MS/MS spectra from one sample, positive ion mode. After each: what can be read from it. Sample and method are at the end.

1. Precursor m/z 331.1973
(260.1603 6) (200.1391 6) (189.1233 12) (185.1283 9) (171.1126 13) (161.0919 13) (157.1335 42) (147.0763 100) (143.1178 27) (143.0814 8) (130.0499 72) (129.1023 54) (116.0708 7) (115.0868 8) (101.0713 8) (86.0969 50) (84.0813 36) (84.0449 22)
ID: Likely formula C14H26N4O5 ([M+H]+, ion C14H27N4O5+). Class: Polypeptides. Confidence 1.00. Retention time: 62 s.
Annotated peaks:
84.0449 C4H6NO+
84.0813 C5H10N+
86.0969 C5H12N+
101.0713 C4H9N2O+
115.0868 C5H11N2O+
116.0708 C5H10NO2+
129.1023 C6H13N2O+
130.0499 C5H8NO3+
143.0814 C6H11N2O2+
143.1178 C7H15N2O+
147.0763 C5H11N2O3+
157.1335 C8H17N2O+
161.0919 C6H13N2O3+
171.1126 C8H15N2O2+
185.1283 C9H17N2O2+
189.1233 C8H17N2O3+
200.1391 C9H18N3O2+
260.1603 C11H22N3O4+ (loss of C3H5NO)

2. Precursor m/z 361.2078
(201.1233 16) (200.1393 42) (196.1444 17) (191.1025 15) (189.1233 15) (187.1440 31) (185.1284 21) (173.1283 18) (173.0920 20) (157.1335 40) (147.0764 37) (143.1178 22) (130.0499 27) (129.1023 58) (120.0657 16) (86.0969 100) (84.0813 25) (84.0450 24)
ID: Likely formula C15H28N4O6 ([M+H]+, ion C15H29N4O6+). Confidence 0.87. Retention time: 66 s.
Annotated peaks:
84.0450 C4H6NO+
84.0813 C5H10N+
86.0969 C5H12N+
120.0657 C4H10NO3+
129.1023 C6H13N2O+
130.0499 C5H8NO3+
143.1178 C7H15N2O+
147.0764 C5H11N2O3+
157.1335 C8H17N2O+
173.0920 C7H13N2O3+
173.1283 C8H17N2O2+
185.1284 C9H17N2O2+
187.1440 C9H19N2O2+
189.1233 C8H17N2O3+
191.1025 C7H15N2O4+
196.1444 C10H18N3O+
200.1393 C9H18N3O2+
201.1233 C9H17N2O3+

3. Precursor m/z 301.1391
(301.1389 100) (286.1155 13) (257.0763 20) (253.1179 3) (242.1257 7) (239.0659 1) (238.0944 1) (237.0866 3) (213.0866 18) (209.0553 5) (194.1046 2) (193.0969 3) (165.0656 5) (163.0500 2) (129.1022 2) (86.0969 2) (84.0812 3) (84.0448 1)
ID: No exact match. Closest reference: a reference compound, CCC=NC1=C(OC)C(=NCC(=O)O)CC(O)(CO)C1 ([M+H]+ 285.1445), shifted by +15.9949 (+O). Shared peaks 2, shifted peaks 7. Ion C13H21N2O6+, neutral C13H20N2O6. The scaffold is a hypothesis. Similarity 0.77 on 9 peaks. Retention time: 53 s.
Annotated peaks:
193.0969 C10H13N2O2+
213.0866 C9H13N2O4+ (loss of C4H8O2)
242.1257 C11H18N2O4+•
257.0763 C10H13N2O6+ (loss of C3H8)
286.1155 C12H18N2O6+•
301.1389 precursor

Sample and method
Source given for the study: environmental samples
MS platform: Q Exactive
Extract: PPL solid-phase extraction
Material: seawater dissolved organic matter
Setting: sea foam
Title: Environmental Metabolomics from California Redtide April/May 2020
